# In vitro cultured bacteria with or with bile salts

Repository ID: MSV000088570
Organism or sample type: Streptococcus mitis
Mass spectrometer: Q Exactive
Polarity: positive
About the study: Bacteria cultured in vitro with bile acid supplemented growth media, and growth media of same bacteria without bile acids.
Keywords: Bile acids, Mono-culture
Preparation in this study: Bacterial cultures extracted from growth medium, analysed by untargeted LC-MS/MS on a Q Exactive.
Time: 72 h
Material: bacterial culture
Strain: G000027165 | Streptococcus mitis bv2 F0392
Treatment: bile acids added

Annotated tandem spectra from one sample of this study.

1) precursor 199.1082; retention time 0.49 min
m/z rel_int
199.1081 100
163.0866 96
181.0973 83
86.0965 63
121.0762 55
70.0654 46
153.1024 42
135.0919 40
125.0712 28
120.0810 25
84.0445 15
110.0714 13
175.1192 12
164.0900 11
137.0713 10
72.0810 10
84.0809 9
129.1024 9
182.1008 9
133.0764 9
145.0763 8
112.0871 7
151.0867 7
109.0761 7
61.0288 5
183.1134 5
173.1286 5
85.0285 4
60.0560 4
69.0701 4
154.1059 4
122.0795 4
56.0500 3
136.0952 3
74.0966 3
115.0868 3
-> Ion C9H15N2O3+, likely [M+H]+ of C9H14N2O3; structure open. Class: Diazines. Estimated probability 0.93.
Possible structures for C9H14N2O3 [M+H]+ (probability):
26% 2-Methyl-3-(2',3',4'-trihydroxybutyl)pyrazine, Cc1nccnc1CC(O)C(O)CO
22% 4-(6-methylpyrazin-2-yl)butane-1,2,3-triol, Cc1cncc(CC(O)C(O)CO)n1
52% something else
Fragment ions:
61.0288 C2H5O2+
69.0701 C5H9+
70.0654 C4H8N+
72.0810 C4H10N+
84.0445 C4H6NO+
84.0809 C5H10N+
85.0285 C4H5O2+
86.0965 C5H12N+
109.0761 C6H9N2+ (loss of C3H6O3)
120.0810 C8H10N+ (loss of CH5NO3)
121.0762 C7H9N2+ (loss of C2H6O3)
125.0712 C6H9N2O+ (loss of C3H6O2)
129.1024 C6H13N2O+ (loss of C3H2O2)
133.0764 C8H9N2+ (loss of CH6O3)
135.0919 C8H11N2+ (loss of CH2O2 + H2O)
137.0713 C7H9N2O+ (loss of C2H6O2)
145.0763 C9H9N2+ (loss of 3 H2O)
151.0867 C8H11N2O+ (loss of CH4O2)
153.1024 C8H13N2O+ (loss of CH2O2)
163.0866 C9H11N2O+ (loss of 2 H2O)
181.0973 C9H13N2O2+ (loss of H2O)
199.1081 precursor

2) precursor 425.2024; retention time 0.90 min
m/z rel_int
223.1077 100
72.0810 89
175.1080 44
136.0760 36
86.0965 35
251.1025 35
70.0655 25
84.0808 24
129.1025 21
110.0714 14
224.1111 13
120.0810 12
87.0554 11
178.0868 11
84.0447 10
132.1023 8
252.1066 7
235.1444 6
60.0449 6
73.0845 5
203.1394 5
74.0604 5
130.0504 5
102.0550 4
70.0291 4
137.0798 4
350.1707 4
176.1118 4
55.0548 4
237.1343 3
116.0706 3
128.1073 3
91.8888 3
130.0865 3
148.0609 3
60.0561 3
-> Ion C19H29N4O7+, likely [M+H]+ of C19H28N4O7; structure open. Class: Polypeptides. Estimated probability 0.97.
Possible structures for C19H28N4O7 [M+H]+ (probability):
20% CC(C)C(NC(=O)C(Cc1ccc(O)cc1)NC(=O)C(N)CO)C(=O)NCC(=O)O (in silico)
80% something else
Fragment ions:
60.0449 C2H6NO+
70.0655 C4H8N+
72.0810 C4H10N+
74.0604 C3H8NO+
84.0447 C4H6NO+
84.0808 C5H10N+
86.0965 C5H12N+
87.0554 C3H7N2O+
102.0550 C4H8NO2+
110.0714 C5H8N3+
120.0810 C8H10N+
129.1025 C6H13N2O+
130.0504 C5H8NO3+
132.1023 C6H14NO2+
136.0760 C8H10NO+
175.1080 C7H15N2O3+
178.0868 C10H12NO2+
203.1394 C9H19N2O3+
223.1077 C11H15N2O3+
235.1444 C13H19N2O2+
251.1025 C12H15N2O4+

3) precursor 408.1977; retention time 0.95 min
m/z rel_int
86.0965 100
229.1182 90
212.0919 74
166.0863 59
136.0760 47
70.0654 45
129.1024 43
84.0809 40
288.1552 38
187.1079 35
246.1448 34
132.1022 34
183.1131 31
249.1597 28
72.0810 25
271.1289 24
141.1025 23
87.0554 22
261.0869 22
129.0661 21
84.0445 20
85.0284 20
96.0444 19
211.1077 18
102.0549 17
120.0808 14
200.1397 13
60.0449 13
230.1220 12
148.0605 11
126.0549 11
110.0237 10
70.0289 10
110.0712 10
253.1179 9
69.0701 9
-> Ion C16H30N3O9+, likely [M+H]+ of C16H29N3O9; structure open. Estimated probability 0.94.
Possible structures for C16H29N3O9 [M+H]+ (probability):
11% CC(C)CC(NC(=O)C(N)CC(=O)NC1OC(CO)C(O)C(O)C1O)C(=O)O (in silico)
4% CCC(C)C(NC(=O)C(N)CC(=O)NC1OC(CO)C(O)C(O)C1O)C(=O)O (in silico)
85% something else
Fragment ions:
60.0449 C2H6NO+
69.0701 C5H9+
70.0289 C3H4NO+
70.0654 C4H8N+
72.0810 C4H10N+
84.0445 C4H6NO+
84.0809 C5H10N+
85.0284 C4H5O2+
86.0965 C5H12N+
87.0554 C3H7N2O+
96.0444 C5H6NO+
102.0549 C4H8NO2+
110.0237 C5H4NO2+
110.0712 C5H8N3+
120.0808 C8H10N+
126.0549 C6H8NO2+
129.0661 C5H9N2O2+
129.1024 C6H13N2O+
132.1022 C6H14NO2+
136.0760 C8H10NO+
141.1025 C7H13N2O+
148.0605 C5H10NO4+
166.0863 C9H12NO2+
183.1131 C9H15N2O2+
187.1079 C8H15N2O3+
200.1397 C9H18N3O2+
211.1077 C10H15N2O3+
212.0919 C10H14NO4+
229.1182 C10H17N2O4+
246.1448 C10H20N3O4+
249.1597 C14H21N2O2+
261.0869 C13H13N2O4+
271.1289 C12H19N2O5+
288.1552 C12H22N3O5+

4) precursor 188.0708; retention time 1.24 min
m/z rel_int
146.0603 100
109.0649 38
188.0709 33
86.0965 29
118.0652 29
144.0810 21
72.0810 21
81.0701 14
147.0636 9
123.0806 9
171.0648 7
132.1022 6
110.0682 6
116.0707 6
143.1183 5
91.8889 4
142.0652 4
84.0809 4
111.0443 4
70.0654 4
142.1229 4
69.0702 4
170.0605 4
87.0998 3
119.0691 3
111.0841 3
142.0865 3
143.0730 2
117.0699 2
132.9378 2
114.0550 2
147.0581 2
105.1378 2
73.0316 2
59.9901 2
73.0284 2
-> Composition C11H10NO2+; not identified further. Estimated probability 1.00.
Fragment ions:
118.0652 C8H8N+ (loss of C3H2O2)
142.0652 C10H8N+ (loss of CH2O2)
144.0810 C10H10N+ (loss of CO2)
146.0603 C9H8NO+ (loss of C2H2O)
188.0709 precursor

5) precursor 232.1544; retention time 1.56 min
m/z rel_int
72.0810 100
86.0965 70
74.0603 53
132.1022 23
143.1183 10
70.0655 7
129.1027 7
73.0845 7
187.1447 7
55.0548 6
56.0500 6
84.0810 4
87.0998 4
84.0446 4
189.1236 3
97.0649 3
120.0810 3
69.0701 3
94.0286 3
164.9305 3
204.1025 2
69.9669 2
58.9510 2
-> Composition C11H22NO4+; not identified further. Class: Carboxylic acids and derivatives. Estimated probability 1.00.
Fragment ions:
55.0548 C4H7+
56.0500 C3H6N+
70.0655 C4H8N+
72.0810 C4H10N+
74.0603 C3H8NO+
84.0810 C5H10N+
86.0965 C5H12N+
132.1022 C6H14NO2+

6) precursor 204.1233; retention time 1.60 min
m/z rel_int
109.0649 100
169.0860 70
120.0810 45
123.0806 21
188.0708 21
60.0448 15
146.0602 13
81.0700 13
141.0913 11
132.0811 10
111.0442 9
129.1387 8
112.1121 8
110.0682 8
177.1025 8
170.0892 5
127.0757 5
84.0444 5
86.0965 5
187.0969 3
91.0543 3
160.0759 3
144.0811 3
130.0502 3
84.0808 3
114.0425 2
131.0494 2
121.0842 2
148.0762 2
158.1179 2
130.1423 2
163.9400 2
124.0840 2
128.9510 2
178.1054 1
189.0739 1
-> Composition C9H18NO4+; not identified further. Estimated probability 1.00.
Fragment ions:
81.0700 C6H9+
109.0649 C7H9O+ (loss of C2H9NO3)
111.0442 C6H7O2+ (loss of C3H11NO2)
123.0806 C8H11O+ (loss of CH7NO3)
127.0757 C7H11O2+ (loss of C2H7NO2)
141.0913 C8H13O2+ (loss of CH5NO2)
169.0860 C9H13O3+ (loss of H2O + NH3)

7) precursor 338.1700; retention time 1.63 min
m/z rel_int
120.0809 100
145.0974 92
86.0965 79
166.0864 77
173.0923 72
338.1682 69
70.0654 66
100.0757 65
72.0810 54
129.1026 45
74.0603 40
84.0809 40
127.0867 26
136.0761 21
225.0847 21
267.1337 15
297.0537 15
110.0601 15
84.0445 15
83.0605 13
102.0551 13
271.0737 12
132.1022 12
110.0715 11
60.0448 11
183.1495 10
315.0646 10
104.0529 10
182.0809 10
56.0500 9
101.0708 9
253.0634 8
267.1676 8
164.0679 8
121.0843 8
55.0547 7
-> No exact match. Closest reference: Glu-Val-Phe, CC(C)C(NC(=O)C(N)CCC(=O)O)C(=O)NC(Cc1ccccc1)C(=O)O ([M+H]+ 394.1973), shifted by -56.0262 (-C3H4O). So [M+H]+ of C16H23N3O5. Treat the relationship as a lead only.
Fragment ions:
55.0547 C4H7+
56.0500 C3H6N+
60.0448 C2H6NO+
70.0654 C4H8N+
72.0810 C4H10N+
74.0603 C3H8NO+
84.0445 C4H6NO+
84.0809 C5H10N+
86.0965 C5H12N+
100.0757 C5H10NO+
102.0551 C4H8NO2+
110.0601 C6H8NO+
110.0715 C5H8N3+
120.0809 C8H10N+
127.0867 C6H11N2O+
129.1026 C6H13N2O+
136.0761 C8H10NO+
145.0974 C6H13N2O2+
166.0864 C9H12NO2+
173.0923 C7H13N2O3+
338.1682 precursor

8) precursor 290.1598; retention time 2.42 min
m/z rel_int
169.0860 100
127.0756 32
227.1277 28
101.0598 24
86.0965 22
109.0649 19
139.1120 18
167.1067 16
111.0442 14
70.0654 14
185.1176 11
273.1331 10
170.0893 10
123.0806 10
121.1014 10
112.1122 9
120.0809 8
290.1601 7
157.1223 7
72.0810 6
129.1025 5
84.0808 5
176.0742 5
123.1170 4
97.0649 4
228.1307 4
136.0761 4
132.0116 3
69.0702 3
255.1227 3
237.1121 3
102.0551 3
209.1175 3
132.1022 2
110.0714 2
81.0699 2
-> Composition C13H24NO6+; not identified further. Estimated probability 0.99.
Fragment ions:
101.0598 C5H9O2+
109.0649 C7H9O+
111.0442 C6H7O2+
121.1014 C9H13+
123.0806 C8H11O+
123.1170 C9H15+
127.0756 C7H11O2+
139.1120 C9H15O+
157.1223 C9H17O2+
167.1067 C10H15O2+
169.0860 C9H13O3+
185.1176 C10H17O3+
227.1277 C12H19O4+ (loss of CH5NO2)
273.1331 C13H21O6+ (loss of NH3)
290.1601 precursor
